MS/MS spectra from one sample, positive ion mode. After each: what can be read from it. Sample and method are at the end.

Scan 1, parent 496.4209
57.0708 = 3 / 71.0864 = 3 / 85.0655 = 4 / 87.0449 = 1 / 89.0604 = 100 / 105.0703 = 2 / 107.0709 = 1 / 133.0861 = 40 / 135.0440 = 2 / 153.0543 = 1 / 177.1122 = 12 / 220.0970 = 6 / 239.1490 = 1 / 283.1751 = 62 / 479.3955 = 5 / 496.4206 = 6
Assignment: Ion C26H58NO7+, likely [M+NH4]+ of C26H54O7; structure open. Class: Organooxygen compounds. (p = 0.91). tR 6.1 min.
Fragment ions: 85.0655 = C5H9O+; 479.3955 = C26H55O7+; 496.4206 = C26H58NO7+ precursor
Chance of each structure for C26H54O7 [M+NH4]+: 0.30 3,6,9,12,15,18-Hexaoxadotriacontan-1-ol, CCCCCCCCCCCCCCOCCOCCOCCOCCOCCOCCO; 0.07 CCCCCCCCCCCCC(C)OCCOCCOCCOCCOCCOCCO (in silico); 0.63 none of these

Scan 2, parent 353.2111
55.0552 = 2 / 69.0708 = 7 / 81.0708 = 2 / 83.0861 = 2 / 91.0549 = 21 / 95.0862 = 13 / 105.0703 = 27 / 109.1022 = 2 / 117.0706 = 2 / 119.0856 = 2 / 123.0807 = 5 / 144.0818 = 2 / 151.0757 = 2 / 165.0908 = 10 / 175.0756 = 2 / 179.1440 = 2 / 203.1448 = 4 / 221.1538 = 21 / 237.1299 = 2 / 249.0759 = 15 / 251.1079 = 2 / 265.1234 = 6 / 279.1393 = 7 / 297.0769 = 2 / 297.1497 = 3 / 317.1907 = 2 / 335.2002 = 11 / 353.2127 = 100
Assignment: Tentative composition C23H29O3+. (p = 0.87). tR 6.1 min.
Fragment ions: 55.0552 = C4H7+; 69.0708 = C5H9+; 81.0708 = C6H9+; 83.0861 = C6H11+; 91.0549 = C7H7+; 95.0862 = C7H11+; 105.0703 = C8H9+; 109.1022 = C8H13+; 117.0706 = C9H9+; 119.0856 = C9H11+; 123.0807 = C8H11O+; 151.0757 = C9H11O2+; 165.0908 = C10H13O2+; 175.0756 = C11H11O2+; 179.1440 = C12H19O+; 203.1448 = C14H19O+; 221.1538 = C14H21O2+; 251.1079 = C17H15O2+; 265.1234 = C18H17O2+; 279.1393 = C19H19O2+; 297.1497 = C19H21O3+; 317.1907 = C23H25O+; 353.2127 = C23H29O3+ precursor

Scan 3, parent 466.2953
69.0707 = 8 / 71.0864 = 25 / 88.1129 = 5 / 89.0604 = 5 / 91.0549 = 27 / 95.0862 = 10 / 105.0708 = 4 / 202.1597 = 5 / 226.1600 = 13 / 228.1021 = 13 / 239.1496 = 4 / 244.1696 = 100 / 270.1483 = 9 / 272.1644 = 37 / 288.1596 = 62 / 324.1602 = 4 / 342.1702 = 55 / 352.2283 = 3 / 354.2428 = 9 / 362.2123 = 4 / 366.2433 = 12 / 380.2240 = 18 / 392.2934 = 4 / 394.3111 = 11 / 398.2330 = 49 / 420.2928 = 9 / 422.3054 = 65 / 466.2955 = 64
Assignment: Ion formula C29H40NO4+; adduct and structure open. (p = 0.94). tR 6.2 min.
Fragment ions: 69.0707 = C5H9+; 71.0864 = C5H11+; 88.1129 = C5H14N+; 91.0549 = C7H7+; 95.0862 = C7H11+; 202.1597 = C14H20N+; 226.1600 = C16H20N+; 228.1021 = C14H14NO2+; 244.1696 = C16H22NO+; 288.1596 = C17H22NO3+; 324.1602 = C20H22NO3+; 342.1702 = C20H24NO4+; 354.2428 = C23H32NO2+; 362.2123 = C24H28NO2+; 366.2433 = C24H32NO2+; 380.2240 = C24H30NO3+; 394.3111 = C27H40NO+; 398.2330 = C24H32NO4+; 420.2928 = C28H38NO2+; 422.3054 = C28H40NO2+; 466.2955 = C29H40NO4+ precursor

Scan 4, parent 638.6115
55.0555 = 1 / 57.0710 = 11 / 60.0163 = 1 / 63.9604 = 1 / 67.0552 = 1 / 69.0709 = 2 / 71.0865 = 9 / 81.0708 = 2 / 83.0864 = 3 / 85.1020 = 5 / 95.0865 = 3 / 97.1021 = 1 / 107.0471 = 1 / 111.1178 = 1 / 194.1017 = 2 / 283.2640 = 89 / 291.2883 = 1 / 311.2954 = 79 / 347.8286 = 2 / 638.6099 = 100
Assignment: Ion formula C40H80NO4+; adduct and structure open. (p = 0.95). tR 6.9 min.
Fragment ions: 57.0710 = C4H9+; 71.0865 = C5H11+; 85.1020 = C6H13+; 283.2640 = C18H35O2+; 311.2954 = C20H39O2+; 638.6099 = C40H80NO4+ precursor

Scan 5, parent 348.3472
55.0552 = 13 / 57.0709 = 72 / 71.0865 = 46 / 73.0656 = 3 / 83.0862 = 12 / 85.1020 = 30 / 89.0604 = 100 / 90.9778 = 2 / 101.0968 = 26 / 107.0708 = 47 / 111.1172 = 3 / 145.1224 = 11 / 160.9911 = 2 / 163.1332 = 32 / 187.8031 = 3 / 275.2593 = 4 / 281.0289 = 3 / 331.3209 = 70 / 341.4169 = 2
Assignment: Ion C20H46NO3+, likely [M+NH4]+ of C20H42O3; structure open. (p = 0.98). tR 6.9 min.
Fragment ions: 55.0552 = C4H7+; 57.0709 = C4H9+; 71.0865 = C5H11+; 83.0862 = C6H11+; 85.1020 = C6H13+; 101.0968 = C6H13O+; 107.0708 = C4H11O3+; 145.1224 = C8H17O2+; 163.1332 = C8H19O3+; 275.2593 = C16H35O3+; 331.3209 = C20H43O3+
Chance of each structure for C20H42O3 [M+NH4]+: 0.44 1-[2-(2-butoxyethoxy)ethoxy]dodecane, CCCCCCCCCCCCOCCOCCOCCCC; 0.56 none of these

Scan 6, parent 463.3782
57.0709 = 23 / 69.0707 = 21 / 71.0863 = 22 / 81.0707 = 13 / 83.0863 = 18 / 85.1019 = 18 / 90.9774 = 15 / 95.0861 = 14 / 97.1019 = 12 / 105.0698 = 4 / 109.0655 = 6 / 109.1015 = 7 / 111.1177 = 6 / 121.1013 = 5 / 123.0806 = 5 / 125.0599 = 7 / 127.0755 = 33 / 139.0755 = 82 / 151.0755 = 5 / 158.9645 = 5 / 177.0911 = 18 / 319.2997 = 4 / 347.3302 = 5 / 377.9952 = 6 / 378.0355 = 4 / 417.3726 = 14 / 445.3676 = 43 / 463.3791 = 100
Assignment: Ion formula C29H51O4+; adduct and structure open. (p = 0.98). tR 7.1 min.
Fragment ions: 57.0709 = C4H9+; 69.0707 = C5H9+; 71.0863 = C5H11+; 81.0707 = C6H9+; 83.0863 = C6H11+; 85.1019 = C6H13+; 95.0861 = C7H11+; 97.1019 = C7H13+; 105.0698 = C8H9+; 109.0655 = C7H9O+; 109.1015 = C8H13+; 111.1177 = C8H15+; 121.1013 = C9H13+; 123.0806 = C8H11O+; 125.0599 = C7H9O2+; 127.0755 = C7H11O2+; 139.0755 = C8H11O2+; 151.0755 = C9H11O2+; 177.0911 = C11H13O2+; 319.2997 = C22H39O+; 445.3676 = C29H49O3+; 463.3791 = C29H51O4+ precursor

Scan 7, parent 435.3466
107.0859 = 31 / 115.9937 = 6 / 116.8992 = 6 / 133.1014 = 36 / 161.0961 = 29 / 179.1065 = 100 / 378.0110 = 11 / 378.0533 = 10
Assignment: Ion C27H47O4+, likely [M+H]+ of C27H46O4; structure open. (p = 0.92). tR 7.3 min.
Fragment ions: 107.0859 = C8H11+; 133.1014 = C10H13+; 161.0961 = C11H13O+; 179.1065 = C11H15O2+
Chance of each structure for C27H46O4 [M+H]+: 0.52 3-O-palmitoylloliolide, CCCCCCCCCCCCCCCC(=O)OC1CC(C)(C)C2=CC(=O)OC2(C)C1; 0.48 none of these

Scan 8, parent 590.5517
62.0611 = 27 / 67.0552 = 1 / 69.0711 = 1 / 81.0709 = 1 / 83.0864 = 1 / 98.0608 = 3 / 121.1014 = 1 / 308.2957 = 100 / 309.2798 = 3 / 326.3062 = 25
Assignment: Ion C38H72NO3+, likely [M+H]+ of C38H71NO3; structure open. (p = 0.93). tR 7.5 min.
Fragment ions: 62.0611 = C2H8NO+; 308.2957 = C20H38NO+; 326.3062 = C20H40NO2+
Chance of each structure for C38H71NO3 [M+H]+: 0.48 2-[(9Z)-octadecenoylamino]ethyl (9Z)-octadecenoate, CCCCCCCCC=CCCCCCCCC(=O)NCCOC(=O)CCCCCCCC=CCCCCCCCC; 0.17 N-(2-hydroxyethyl)-N-[(Z)-octadec-9-enoyl]octadec-9-enamide, CCCCCCCCC=CCCCCCCCC(=O)N(CCO)C(=O)CCCCCCCC=CCCCCCCCC; 0.35 none of these

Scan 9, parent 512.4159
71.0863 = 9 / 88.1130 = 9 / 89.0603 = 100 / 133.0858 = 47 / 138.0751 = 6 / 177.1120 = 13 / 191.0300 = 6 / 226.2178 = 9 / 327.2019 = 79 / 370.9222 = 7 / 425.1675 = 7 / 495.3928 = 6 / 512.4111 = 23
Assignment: Ion C26H58NO8+, likely [M+NH4]+ of C26H54O8; structure open. Class: Organooxygen compounds. (p = 0.94). tR 7.9 min.
Fragment ions: 71.0863 = C5H11+; 89.0603 = C4H9O2+; 133.0858 = C6H13O3+; 177.1120 = C8H17O4+; 226.2178 = C14H28NO+; 327.2019 = C14H31O8+; 495.3928 = C26H55O8+
Chance of each structure for C26H54O8 [M+NH4]+: 0.30 Dodecylheptaglycol, CCCCCCCCCCCCOCCOCCOCCOCCOCCOCCOCCO; 0.05 CCCCCCCCCCC(C)OCCOCCOCCOCCOCCOCCOCCO (in silico); 0.65 none of these

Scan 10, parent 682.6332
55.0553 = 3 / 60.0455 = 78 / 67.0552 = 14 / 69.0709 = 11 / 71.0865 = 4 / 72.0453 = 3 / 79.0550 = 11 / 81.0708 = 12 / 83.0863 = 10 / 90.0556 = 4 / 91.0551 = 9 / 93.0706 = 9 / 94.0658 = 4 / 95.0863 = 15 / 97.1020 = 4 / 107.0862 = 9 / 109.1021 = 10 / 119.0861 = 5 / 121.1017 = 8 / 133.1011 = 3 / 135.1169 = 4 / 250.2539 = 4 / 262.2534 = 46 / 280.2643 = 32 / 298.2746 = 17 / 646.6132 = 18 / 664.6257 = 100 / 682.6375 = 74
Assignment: Ion C42H84NO5+, likely [M+H]+ of C42H83NO5; structure open. (p = 0.98). tR 8.4 min.
Fragment ions: 60.0455 = C2H6NO+; 67.0552 = C5H7+; 69.0709 = C5H9+; 71.0865 = C5H11+; 79.0550 = C6H7+; 81.0708 = C6H9+; 83.0863 = C6H11+; 91.0551 = C7H7+; 93.0706 = C7H9+; 95.0863 = C7H11+; 97.1020 = C7H13+; 107.0862 = C8H11+; 109.1021 = C8H13+; 119.0861 = C9H11+; 121.1017 = C9H13+; 135.1169 = C10H15+; 262.2534 = C18H32N+; 280.2643 = C18H34NO+; 298.2746 = C18H36NO2+; 664.6257 = C42H82NO4+; 682.6375 = C42H84NO5+ precursor

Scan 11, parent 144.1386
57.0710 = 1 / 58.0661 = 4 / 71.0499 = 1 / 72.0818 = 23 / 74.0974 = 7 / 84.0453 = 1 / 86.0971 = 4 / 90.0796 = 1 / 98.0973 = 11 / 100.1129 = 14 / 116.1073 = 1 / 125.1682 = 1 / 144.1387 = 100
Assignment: Ion C8H18NO+, likely [M+H]+ of C8H17NO; structure open. (p = 0.92). tR 8.4 min.
Fragment ions: 58.0661 = C3H8N+; 72.0818 = C4H10N+; 74.0974 = C4H12N+; 86.0971 = C5H12N+; 98.0973 = C6H12N+; 100.1129 = C6H14N+; 144.1387 = C8H18NO+ precursor
Chance of each structure for C8H17NO [M+H]+: 0.26 3-(diethylamino)butan-2-one, CCN(CC)C(C)C(C)=O; 0.74 none of these

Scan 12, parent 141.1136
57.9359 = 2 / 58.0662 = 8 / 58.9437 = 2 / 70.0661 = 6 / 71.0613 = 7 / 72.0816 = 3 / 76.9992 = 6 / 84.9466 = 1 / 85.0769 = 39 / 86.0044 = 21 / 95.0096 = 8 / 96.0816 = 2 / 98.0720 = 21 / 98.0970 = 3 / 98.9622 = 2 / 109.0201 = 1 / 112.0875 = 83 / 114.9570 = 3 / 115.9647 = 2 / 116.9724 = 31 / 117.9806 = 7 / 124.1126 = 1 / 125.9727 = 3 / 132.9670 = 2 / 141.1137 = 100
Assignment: Ion C6H13N4+, likely [M+H]+ of C6H12N4; structure open. Class: Diazinanes. (p = 0.96). tR 8.5 min.
Fragment ions: 58.0662 = C3H8N+; 70.0661 = C4H8N+; 71.0613 = C3H7N2+; 85.0769 = C4H9N2+; 98.0720 = C4H8N3+; 112.0875 = C5H10N3+; 141.1137 = C6H13N4+ precursor
Chance of each structure for C6H12N4 [M+H]+: 0.30 Methenamine, C1N2CN3CN1CN(C2)C3; 0.27 1,3,5,7-tetrazatricyclo[5.1.1.13,5]decane, C1N2CN1CN1CN(C1)C2; 0.43 none of these

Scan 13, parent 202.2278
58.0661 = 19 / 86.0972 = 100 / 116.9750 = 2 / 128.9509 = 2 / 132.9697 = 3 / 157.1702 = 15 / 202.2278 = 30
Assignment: Ion formula C11H28N3+; adduct and structure open. Class: Organonitrogen compounds. (p = 1.00). tR 8.6 min.
Fragment ions: 58.0661 = C3H8N+; 86.0972 = C5H12N+; 157.1702 = C9H21N2+; 202.2278 = C11H28N3+ precursor
Chance of each structure for C11H27N3 [M+H]+: 0.37 2,6,10-Trimethyl-2,6,10-triazaundecane, CN(C)CCCN(C)CCCN(C)C; 0.63 none of these

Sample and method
Organism or sample type: Secamone ligustrifolia
Mass spectrometer: Q Exactive
Sample: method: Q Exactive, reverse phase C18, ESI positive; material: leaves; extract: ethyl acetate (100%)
Study: sdiv ecometabolomics toydataset
